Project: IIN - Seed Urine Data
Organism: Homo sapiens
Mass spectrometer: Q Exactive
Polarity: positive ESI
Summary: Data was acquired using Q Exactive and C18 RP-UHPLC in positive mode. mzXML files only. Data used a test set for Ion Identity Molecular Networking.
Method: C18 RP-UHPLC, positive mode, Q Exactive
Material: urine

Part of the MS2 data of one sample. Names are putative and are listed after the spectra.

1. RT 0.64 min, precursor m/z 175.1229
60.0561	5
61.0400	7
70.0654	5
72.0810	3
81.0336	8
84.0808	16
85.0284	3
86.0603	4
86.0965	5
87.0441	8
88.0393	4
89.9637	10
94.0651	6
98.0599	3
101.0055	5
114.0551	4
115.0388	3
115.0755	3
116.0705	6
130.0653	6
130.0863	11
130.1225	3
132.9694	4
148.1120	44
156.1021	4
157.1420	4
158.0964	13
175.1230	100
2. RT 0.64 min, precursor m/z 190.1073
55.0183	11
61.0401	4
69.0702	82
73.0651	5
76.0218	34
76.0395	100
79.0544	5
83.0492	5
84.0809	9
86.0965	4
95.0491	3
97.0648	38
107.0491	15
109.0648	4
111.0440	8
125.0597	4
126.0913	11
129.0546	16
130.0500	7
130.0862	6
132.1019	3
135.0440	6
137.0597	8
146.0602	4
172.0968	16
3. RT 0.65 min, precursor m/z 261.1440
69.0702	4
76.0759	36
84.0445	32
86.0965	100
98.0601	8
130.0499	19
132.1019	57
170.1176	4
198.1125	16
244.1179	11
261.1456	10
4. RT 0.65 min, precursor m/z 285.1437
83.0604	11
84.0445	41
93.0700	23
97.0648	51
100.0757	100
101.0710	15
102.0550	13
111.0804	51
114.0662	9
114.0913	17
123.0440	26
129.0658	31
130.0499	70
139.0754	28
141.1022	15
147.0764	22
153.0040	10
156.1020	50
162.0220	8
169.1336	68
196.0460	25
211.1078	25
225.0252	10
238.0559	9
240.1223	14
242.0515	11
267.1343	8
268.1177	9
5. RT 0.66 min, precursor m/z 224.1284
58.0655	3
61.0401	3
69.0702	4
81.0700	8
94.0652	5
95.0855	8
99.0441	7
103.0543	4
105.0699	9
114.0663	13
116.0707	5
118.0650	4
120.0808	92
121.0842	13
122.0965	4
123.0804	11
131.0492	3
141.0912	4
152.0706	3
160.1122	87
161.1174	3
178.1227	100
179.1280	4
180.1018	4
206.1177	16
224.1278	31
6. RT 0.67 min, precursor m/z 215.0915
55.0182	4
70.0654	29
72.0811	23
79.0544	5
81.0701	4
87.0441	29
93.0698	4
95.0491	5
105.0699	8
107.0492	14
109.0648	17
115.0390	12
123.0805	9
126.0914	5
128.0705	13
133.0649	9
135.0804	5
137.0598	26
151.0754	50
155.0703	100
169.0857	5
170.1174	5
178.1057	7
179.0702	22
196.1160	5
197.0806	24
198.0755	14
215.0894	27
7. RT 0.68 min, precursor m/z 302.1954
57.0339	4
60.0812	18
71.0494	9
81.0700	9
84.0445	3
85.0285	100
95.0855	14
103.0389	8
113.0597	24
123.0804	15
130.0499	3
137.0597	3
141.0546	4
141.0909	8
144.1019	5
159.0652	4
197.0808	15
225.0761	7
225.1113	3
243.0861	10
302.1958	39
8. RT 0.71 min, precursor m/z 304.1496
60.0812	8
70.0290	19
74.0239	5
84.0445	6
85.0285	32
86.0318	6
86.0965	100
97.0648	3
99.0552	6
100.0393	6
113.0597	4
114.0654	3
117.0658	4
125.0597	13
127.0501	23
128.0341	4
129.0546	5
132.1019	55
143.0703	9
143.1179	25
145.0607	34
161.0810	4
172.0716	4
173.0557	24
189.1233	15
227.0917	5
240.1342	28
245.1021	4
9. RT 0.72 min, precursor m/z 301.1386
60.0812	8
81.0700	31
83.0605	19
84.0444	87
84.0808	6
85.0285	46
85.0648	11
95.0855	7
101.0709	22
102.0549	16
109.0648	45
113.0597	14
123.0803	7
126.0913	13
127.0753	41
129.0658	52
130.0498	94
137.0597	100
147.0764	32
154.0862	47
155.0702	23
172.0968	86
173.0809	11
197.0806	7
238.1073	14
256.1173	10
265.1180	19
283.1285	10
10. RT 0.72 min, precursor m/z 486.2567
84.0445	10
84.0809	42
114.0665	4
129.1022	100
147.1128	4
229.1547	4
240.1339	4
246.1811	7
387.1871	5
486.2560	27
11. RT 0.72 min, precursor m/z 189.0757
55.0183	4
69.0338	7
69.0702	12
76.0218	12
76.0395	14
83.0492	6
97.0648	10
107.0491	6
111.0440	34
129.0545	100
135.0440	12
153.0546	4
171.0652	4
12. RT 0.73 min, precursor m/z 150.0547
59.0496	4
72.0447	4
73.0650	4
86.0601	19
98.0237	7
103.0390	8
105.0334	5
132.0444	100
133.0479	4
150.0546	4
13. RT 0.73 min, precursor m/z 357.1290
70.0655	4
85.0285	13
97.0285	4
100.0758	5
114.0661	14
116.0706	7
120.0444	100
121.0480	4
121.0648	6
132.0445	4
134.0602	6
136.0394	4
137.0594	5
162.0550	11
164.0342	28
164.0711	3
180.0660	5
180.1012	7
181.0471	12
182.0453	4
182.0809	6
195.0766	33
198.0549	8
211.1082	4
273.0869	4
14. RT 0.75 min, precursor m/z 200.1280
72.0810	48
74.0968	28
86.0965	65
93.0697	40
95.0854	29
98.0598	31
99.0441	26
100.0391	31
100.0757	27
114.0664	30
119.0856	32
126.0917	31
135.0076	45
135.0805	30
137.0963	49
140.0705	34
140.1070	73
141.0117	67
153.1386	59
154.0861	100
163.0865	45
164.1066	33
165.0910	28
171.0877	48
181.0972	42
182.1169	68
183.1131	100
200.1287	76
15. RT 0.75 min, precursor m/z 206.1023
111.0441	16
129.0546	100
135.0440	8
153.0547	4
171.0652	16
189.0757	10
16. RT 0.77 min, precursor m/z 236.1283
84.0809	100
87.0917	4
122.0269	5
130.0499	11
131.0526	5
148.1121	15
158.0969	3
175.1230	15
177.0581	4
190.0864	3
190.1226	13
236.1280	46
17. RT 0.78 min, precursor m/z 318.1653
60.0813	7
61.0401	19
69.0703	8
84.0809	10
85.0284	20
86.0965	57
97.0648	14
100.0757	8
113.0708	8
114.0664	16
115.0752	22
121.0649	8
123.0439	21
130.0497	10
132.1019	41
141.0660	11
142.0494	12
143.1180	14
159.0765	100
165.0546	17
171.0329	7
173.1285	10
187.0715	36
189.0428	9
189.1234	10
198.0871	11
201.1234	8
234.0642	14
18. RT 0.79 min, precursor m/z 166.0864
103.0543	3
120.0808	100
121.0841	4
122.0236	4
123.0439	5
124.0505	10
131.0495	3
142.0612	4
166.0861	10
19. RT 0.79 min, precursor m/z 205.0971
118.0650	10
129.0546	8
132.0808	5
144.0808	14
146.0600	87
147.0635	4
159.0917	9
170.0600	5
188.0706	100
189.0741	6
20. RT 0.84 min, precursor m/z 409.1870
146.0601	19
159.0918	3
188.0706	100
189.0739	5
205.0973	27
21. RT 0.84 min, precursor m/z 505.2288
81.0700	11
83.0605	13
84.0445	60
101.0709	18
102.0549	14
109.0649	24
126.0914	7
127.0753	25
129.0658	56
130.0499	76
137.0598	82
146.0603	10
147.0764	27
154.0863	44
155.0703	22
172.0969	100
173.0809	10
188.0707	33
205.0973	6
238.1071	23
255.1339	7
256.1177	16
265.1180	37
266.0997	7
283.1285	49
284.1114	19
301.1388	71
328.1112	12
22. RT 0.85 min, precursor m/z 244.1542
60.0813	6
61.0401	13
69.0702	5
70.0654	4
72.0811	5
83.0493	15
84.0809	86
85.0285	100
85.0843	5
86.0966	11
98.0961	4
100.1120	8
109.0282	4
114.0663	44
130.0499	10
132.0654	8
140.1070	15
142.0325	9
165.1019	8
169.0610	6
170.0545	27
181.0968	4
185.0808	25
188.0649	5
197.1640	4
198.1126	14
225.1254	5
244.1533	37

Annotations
1 (175.1229): The ion is C11H15N2+. May be an in-source fragment. Confidence 1.00.
Peak formulas, by exact mass: 175.1230 C11H15N2+ precursor | 158.0964 C11H12N+ loss of NH3 | 148.1120 C10H14N+ loss of HCN | 130.0653 C9H8N+ loss of C2H7N | 94.0651 C6H8N+ loss of C5H7N | 86.0965 C5H12N+ loss of C6H3N | 84.0808 C5H10N+ loss of C6H5N | 72.0810 C4H10N+ loss of C7H5N | 70.0654 C4H8N+ loss of C7H7N
2 (190.1073): The ion is C8H16NO4+. Likely class: Carboxylic acids and derivatives. Confidence 1.00.
Peak formulas, by exact mass: 172.0968 C8H14NO3+ loss of H2O | 137.0597 C8H9O2+ loss of 2 H2O + NH3 | 130.0862 C6H12NO2+ loss of C2H4O2 | 130.0500 C5H8NO3+ loss of C3H8O | 129.0546 C6H9O3+ loss of C2H7NO | 126.0913 C7H12NO+ loss of CH2O2 + H2O | 111.0440 C6H7O2+ loss of C2H9NO2 | 107.0491 C7H7O+ loss of CH9NO3 | 97.0648 C6H9O+ loss of C2H7NO3 | 86.0965 C5H12N+ loss of C3H4O4 | 84.0809 C5H10N+ loss of C3H6O4 | 83.0492 C5H7O+ loss of C3H9NO3 | 79.0544 C6H7+ loss of C2H9NO4 | 76.0395 C2H6NO2+ loss of C6H10O2 | 73.0651 C4H9O+ loss of C4H7NO3 | 69.0702 C5H9+ loss of C3H7NO4 | 55.0183 C3H3O+ loss of C5H13NO3
3 (261.1440): gamma-Glutamylleucine, C11H20N2O5, [M+H]+, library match (level 2). SMILES CC(C)CC(NC(=O)CCC(N)C(=O)O)C(=O)O Regioisomers cannot be ruled out by MS2.
Peak formulas, by exact mass: 261.1456 C11H21N2O5+ precursor | 244.1179 C11H18NO5+ loss of NH3 | 198.1125 C10H16NO3+ loss of CH5NO2 | 170.1176 C9H16NO2+ loss of C2H5NO3 | 132.1019 C6H14NO2+ loss of C5H7NO3 | 130.0499 C5H8NO3+ loss of C6H13NO2 | 86.0965 C5H12N+ loss of C6H9NO5 | 84.0445 C4H6NO+ loss of C7H15NO4
4 (285.1437): Best ion formula, uncertain: C13H21N2O5+.
Peak formulas, by exact mass: 268.1177 C13H18NO5+ loss of NH3 | 267.1343 C13H19N2O4+ loss of H2O | 240.1223 C12H18NO4+ loss of CH3NO | 211.1078 C10H15N2O3+ loss of C3H6O2 | 169.1336 C9H17N2O+ loss of C4H4O4 | 156.1020 C8H14NO2+ loss of C5H7NO3 | 147.0764 C5H11N2O3+ loss of C8H10O2 | 141.1022 C7H13N2O+ loss of C6H8O4 | 139.0754 C8H11O2+ loss of C5H10N2O3 | 130.0499 C5H8NO3+ loss of C8H13NO2 | 129.0658 C5H9N2O2+ loss of C8H12O3 | 123.0440 C7H7O2+ loss of C6H14N2O3 | 114.0913 C6H12NO+ loss of C7H9NO4 | 111.0804 C7H11O+ loss of C6H10N2O4 | 102.0550 C4H8NO2+ loss of C9H13NO3 | 101.0710 C4H9N2O+ loss of C9H12O4 | 100.0757 C5H10NO+ loss of C8H11NO4 | 97.0648 C6H9O+ loss of C7H12N2O4 | 93.0700 C7H9+ loss of C6H12N2O5 | 84.0445 C4H6NO+ | 83.0604 C4H7N2+
5 (224.1284): The ion is C12H18NO3+. Likely class: Carboxylic acids and derivatives. Confidence 1.00.
Peak formulas, by exact mass: 224.1278 C12H18NO3+ precursor | 206.1177 C12H16NO2+ loss of H2O | 180.1018 C10H14NO2+ loss of C2H4O | 178.1227 C11H16NO+ loss of CH2O2 | 160.1122 C11H14N+ loss of CH2O2 + H2O | 141.0912 C8H13O2+ loss of C4H5NO | 123.0804 C8H11O+ loss of C4H7NO2 | 120.0808 C8H10N+ loss of C4H8O3 | 118.0650 C8H8N+ loss of C4H10O3 | 116.0707 C5H10NO2+ loss of C7H8O | 105.0699 C8H9+ loss of C4H9NO3 | 103.0543 C8H7+ loss of C4H11NO3 | 99.0441 C5H7O2+ loss of C7H11NO | 95.0855 C7H11+ loss of C5H7NO3 | 94.0652 C6H8N+ loss of C6H10O3 | 81.0700 C6H9+ loss of C6H9NO3
6 (215.0915): Formula C10H14O5 ([M+H]+), rings plus double bonds: 4. No structure assigned.
Peak formulas, by exact mass: 215.0894 C10H15O5+ precursor | 197.0806 C10H13O4+ loss of H2O | 179.0702 C10H11O3+ loss of 2 H2O | 169.0857 C9H13O3+ loss of CH2O2 | 155.0703 C8H11O3+ loss of C2H4O2 | 151.0754 C9H11O2+ loss of CH2O2 + H2O | 137.0598 C8H9O2+ loss of C2H6O3 | 135.0804 C9H11O+ loss of CH4O4 | 133.0649 C9H9O+ loss of CH6O4 | 123.0805 C8H11O+ loss of C2H4O4 | 115.0390 C5H7O3+ loss of C5H8O2 | 109.0648 C7H9O+ loss of C3H6O4 | 107.0492 C7H7O+ loss of C3H8O4 | 105.0699 C8H9+ loss of C2H6O5 | 95.0491 C6H7O+ loss of C4H8O4 | 93.0698 C7H9+ loss of C3H6O5 | 87.0441 C4H7O2+ loss of C6H8O3 | 79.0544 C6H7+ loss of C4H8O5 | 55.0182 C3H3O+ loss of C7H12O4
7 (302.1954): Level 3: CAR 8:1;O | C15H27NO5 | [M+H]+.
Peak formulas, by exact mass: 302.1958 C15H28NO5+ precursor | 159.0652 C7H11O4+ loss of C8H17NO | 144.1019 C7H14NO2+ loss of C8H14O3 | 141.0909 C8H13O2+ loss of C7H15NO3 | 141.0546 C7H9O3+ loss of C8H19NO2 | 123.0804 C8H11O+ loss of C7H17NO4 | 113.0597 C6H9O2+ loss of C9H19NO3 | 103.0389 C4H7O3+ loss of C11H21NO2 | 95.0855 C7H11+ | 85.0285 C4H5O2+ | 81.0700 C6H9+ | 71.0494 C4H7O+ | 60.0812 C3H10N+
8 (304.1496): Ion C12H22N3O6+, likely [M+H]+ of C12H21N3O6; structure open. Confidence 0.97.
Peak formulas, by exact mass: 240.1342 C11H18N3O3+ loss of CH2O2 + H2O | 227.0917 C11H15O5+ loss of CH7N3O | 189.1233 C8H17N2O3+ loss of C4H5NO3 | 173.0557 C6H9N2O4+ loss of C6H13NO2 | 145.0607 C5H9N2O3+ loss of C7H13NO3 | 143.1179 C7H15N2O+ loss of C5H7NO5 | 143.0703 C7H11O3+ loss of C5H11N3O3 | 132.1019 C6H14NO2+ loss of C6H8N2O4 | 128.0341 C5H6NO3+ loss of C7H16N2O3 | 127.0501 C5H7N2O2+ loss of C7H15NO4 | 125.0597 C7H9O2+ loss of C5H13N3O4 | 100.0393 C4H6NO2+ | 99.0552 C4H7N2O+ | 86.0965 C5H12N+ | 85.0285 C4H5O2+ | 84.0445 C4H6NO+ | 74.0239 C2H4NO2+ | 70.0290 C3H4NO+ | 60.0812 C3H10N+
9 (301.1386): Ion C13H21N2O6+, likely [M+H]+ of C13H20N2O6; structure open. Likely class: Carboxylic acids and derivatives. Confidence 0.94.
Peak formulas, by exact mass: 283.1285 C13H19N2O5+ loss of H2O | 265.1180 C13H17N2O4+ loss of 2 H2O | 256.1173 C12H18NO5+ loss of CH3NO | 238.1073 C12H16NO4+ loss of CH5NO2 | 197.0806 C10H13O4+ loss of C3H8N2O2 | 173.0809 C8H13O4+ loss of C5H8N2O2 | 172.0968 C8H14NO3+ loss of C5H7NO3 | 155.0702 C8H11O3+ loss of C5H10N2O3 | 154.0862 C8H12NO2+ loss of C5H9NO4 | 147.0764 C5H11N2O3+ loss of C8H10O3 | 137.0597 C8H9O2+ loss of C5H12N2O4 | 130.0498 C5H8NO3+ loss of C8H13NO3 | 129.0658 C5H9N2O2+ loss of C8H12O4 | 127.0753 C7H11O2+ loss of C6H10N2O4 | 126.0913 C7H12NO+ loss of C6H9NO5 | 123.0803 C8H11O+ loss of C5H10N2O5 | 113.0597 C6H9O2+ loss of C7H12N2O4 | 109.0648 C7H9O+ loss of C6H12N2O5 | 102.0549 C4H8NO2+ loss of C9H13NO4 | 101.0709 C4H9N2O+ | 95.0855 C7H11+ | 85.0648 C5H9O+ | 85.0285 C4H5O2+ | 84.0808 C5H10N+ | 84.0444 C4H6NO+ | 83.0605 C4H7N2+ | 81.0700 C6H9+ | 60.0812 C3H10N+
10 (486.2567): The ion is C21H36N5O8+. Confidence 0.91.
Peak formulas, by exact mass: 486.2560 C21H36N5O8+ precursor | 387.1871 C16H27N4O7+ loss of C5H9NO | 246.1811 C11H24N3O3+ | 240.1339 C11H18N3O3+ | 229.1547 C11H21N2O3+ | 129.1022 C6H13N2O+ | 114.0665 C4H8N3O+ | 84.0809 C5H10N+ | 84.0445 C4H6NO+
11 (189.0757): The ion is C8H13O5+. Confidence 1.00.
Peak formulas, by exact mass: 153.0546 C8H9O3+ loss of 2 H2O | 135.0440 C8H7O2+ loss of 3 H2O | 129.0545 C6H9O3+ loss of C2H4O2 | 111.0440 C6H7O2+ loss of C2H6O3 | 107.0491 C7H7O+ loss of CH6O4 | 97.0648 C6H9O+ loss of C2H4O4 | 83.0492 C5H7O+ loss of C3H6O4 | 69.0702 C5H9+ loss of C3H4O5 | 69.0338 C4H5O+ loss of C4H8O4
12 (150.0547): The ion is C8H8NO2+. Confidence 1.00.
Peak formulas, by exact mass: 150.0546 C8H8NO2+ precursor | 132.0444 C8H6NO+ loss of H2O | 105.0334 C7H5O+ loss of CH3NO | 98.0237 C4H4NO2+ loss of C4H4
13 (357.1290): Ion C15H21N2O8+, likely [M+H]+ of C15H20N2O8; structure open. Likely class: Carboxylic acids and derivatives. Confidence 0.91.
Peak formulas, by exact mass: 198.0549 C12H8NO2+ loss of C3H13NO6 | 195.0766 C9H11N2O3+ loss of C6H10O5 | 182.0809 C9H12NO3+ loss of C6H9NO5 | 180.1012 C10H14NO2+ loss of C5H7NO6 | 180.0660 C9H10NO3+ loss of C6H11NO5 | 164.0342 C8H6NO3+ loss of C7H15NO5 | 162.0550 C9H8NO2+ loss of C6H13NO6 | 137.0594 C8H9O2+ | 136.0394 C7H6NO2+ | 134.0602 C8H8NO+ | 121.0648 C8H9O+ | 120.0444 C7H6NO+ | 116.0706 C5H10NO2+ | 100.0758 C5H10NO+ | 85.0285 C4H5O2+
Possible structures for C15H20N2O8 [M+H]+ (probability): O=C(O)CNC(=O)c1ccccc1NC1OC(CO)C(O)C(O)C1O (in silico): 0.13 | O=C(O)CNC(=O)c1ccc(NC2OC(CO)C(O)C(O)C2O)cc1 (in silico): 0.03 | none of these: 0.84
14 (200.1280): The ion is C10H18NO3+. Confidence 0.99.
Peak formulas, by exact mass: 200.1287 C10H18NO3+ precursor | 182.1169 C10H16NO2+ loss of H2O | 165.0910 C10H13O2+ loss of H2O + NH3 | 164.1066 C10H14NO+ loss of 2 H2O | 154.0861 C8H12NO2+ loss of C2H6O | 140.1070 C8H14NO+ loss of C2H4O2 | 140.0705 C7H10NO2+ loss of C3H8O | 137.0963 C9H13O+ loss of CH5NO2 | 135.0805 C9H11O+ loss of CH7NO2 | 126.0917 C7H12NO+ loss of C3H6O2 | 119.0856 C9H11+ loss of CH7NO3 | 100.0757 C5H10NO+ loss of C5H8O2 | 100.0391 C4H6NO2+ loss of C6H12O | 99.0441 C5H7O2+ loss of C5H11NO | 98.0598 C5H8NO+ loss of C5H10O2 | 95.0854 C7H11+ loss of C3H7NO3 | 93.0697 C7H9+ loss of C3H9NO3 | 86.0965 C5H12N+ loss of C5H6O3 | 74.0968 C4H12N+ loss of C6H6O3 | 72.0810 C4H10N+ loss of C6H8O3
15 (206.1023): The ion is C8H16NO5+. Confidence 1.00.
Peak formulas, by exact mass: 189.0757 C8H13O5+ loss of NH3 | 171.0652 C8H11O4+ loss of H2O + NH3 | 135.0440 C8H7O2+ loss of H9NO3 | 129.0546 C6H9O3+ loss of C2H7NO2 | 111.0441 C6H7O2+ loss of C2H9NO3
16 (236.1283): Ion C13H18NO3+, likely [M+H]+ of C13H17NO3; structure open.
Peak formulas, by exact mass: 236.1280 C13H18NO3+ precursor | 190.1226 C12H16NO+ loss of CH2O2 | 148.1121 C10H14N+ loss of C3H4O3 | 130.0499 C5H8NO3+ loss of C8H10 | 84.0809 C5H10N+ loss of C8H8O3
17 (318.1653): Ion C13H24N3O6+, likely [M+H]+ of C13H23N3O6; structure open. Confidence 0.93.
Peak formulas, by exact mass: 201.1234 C9H17N2O3+ loss of C4H7NO3 | 198.0871 C8H12N3O3+ loss of C5H12O3 | 189.1234 C8H17N2O3+ loss of C5H7NO3 | 187.0715 C7H11N2O4+ loss of C6H13NO2 | 173.1285 C8H17N2O2+ loss of C5H7NO4 | 165.0546 C9H9O3+ loss of C4H15N3O3 | 159.0765 C6H11N2O3+ loss of C7H13NO3 | 143.1180 C7H15N2O+ loss of C6H9NO5 | 142.0494 C6H8NO3+ loss of C7H16N2O3 | 141.0660 C6H9N2O2+ loss of C7H15NO4 | 132.1019 C6H14NO2+ loss of C7H10N2O4 | 130.0497 C5H8NO3+ loss of C8H16N2O3 | 123.0439 C7H7O2+ loss of C6H17N3O4 | 121.0649 C8H9O+ loss of C5H15N3O5 | 115.0752 C6H11O2+ | 114.0664 C4H8N3O+ | 113.0708 C5H9N2O+ | 100.0757 C5H10NO+ | 97.0648 C6H9O+ | 86.0965 C5H12N+ | 85.0284 C4H5O2+ | 84.0809 C5H10N+ | 69.0703 C5H9+ | 60.0813 C3H10N+
18 (166.0864): The ion is C9H12NO2+. Likely class: Carboxylic acids and derivatives.
Peak formulas, by exact mass: 166.0861 C9H12NO2+ precursor | 123.0439 C7H7O2+ loss of C2H5N | 122.0236 C6H4NO2+ loss of C3H8 | 120.0808 C8H10N+ loss of CH2O2
19 (205.0971): [M+H]+, C11H12N2O2, NC(Cc1c[nH]c2ccccc12)C(=O)O, Tryptophan [level 2] Could also be O=C(O)CNCc1c[nH]c2ccccc12. (Indoles and derivatives).
Peak formulas, by exact mass: 188.0706 C11H10NO2+ loss of NH3 | 170.0600 C11H8NO+ loss of H2O + NH3 | 159.0917 C10H11N2+ loss of CH2O2 | 146.0600 C9H8NO+ loss of C2H5NO | 144.0808 C10H10N+ loss of CH3NO2 | 132.0808 C9H10N+ loss of C2H3NO2 | 118.0650 C8H8N+ loss of C3H5NO2
20 (409.1870): The ion is C22H25N4O4+. Likely class: Indoles and derivatives. Confidence 0.99.
Peak formulas, by exact mass: 205.0973 C11H13N2O2+ | 188.0706 C11H10NO2+ | 146.0601 C9H8NO+
Possible structures for C11H12N2O2 [2M+H]+ (probability): Tryptophan, NC(Cc1c[nH]c2ccccc12)C(=O)O: 0.30 | none of these: 0.70
21 (505.2288): Ion C24H33N4O8+, likely [M+H]+ of C24H32N4O8; structure open.
Peak formulas, by exact mass: 301.1388 C13H21N2O6+ | 284.1114 C11H16N4O5+• | 283.1285 C13H19N2O5+ | 265.1180 C13H17N2O4+ | 256.1177 C12H18NO5+ | 255.1339 C12H19N2O4+ | 238.1071 C12H16NO4+ | 205.0973 C11H13N2O2+ | 188.0707 C11H10NO2+ | 173.0809 C8H13O4+ | 172.0969 C8H14NO3+ | 155.0703 C8H11O3+ | 154.0863 C8H12NO2+ | 147.0764 C5H11N2O3+ | 146.0603 C9H8NO+ | 137.0598 C8H9O2+ | 130.0499 C5H8NO3+ | 129.0658 C5H9N2O2+ | 127.0753 C7H11O2+ | 126.0914 C7H12NO+ | 109.0649 C7H9O+ | 102.0549 C4H8NO2+ | 101.0709 C4H9N2O+ | 84.0445 C4H6NO+ | 83.0605 C4H7N2+ | 81.0700 C6H9+
22 (244.1542): acylcarnitine; CAR 5:1; C12H21NO4; [M+H]+.
Peak formulas, by exact mass: 244.1533 C12H22NO4+ precursor | 198.1126 C10H16NO3+ loss of C2H6O | 185.0808 C9H13O4+ loss of C3H9N | 140.1070 C8H14NO+ loss of C4H8O3 | 132.0654 C5H10NO3+ loss of C7H12O | 130.0499 C5H8NO3+ loss of C7H14O | 109.0282 C6H5O2+ loss of C6H17NO2 | 100.1120 C6H14N+ loss of C6H8O4 | 98.0961 C6H12N+ loss of C6H10O4 | 86.0966 C5H12N+ loss of C7H10O4 | 85.0285 C4H5O2+ loss of C8H17NO2 | 84.0809 C5H10N+ loss of C7H12O4 | 83.0493 C5H7O+ loss of C7H15NO3 | 72.0811 C4H10N+ loss of C8H12O4 | 69.0702 C5H9+ loss of C7H13NO4 | 60.0813 C3H10N+ loss of C9H12O4
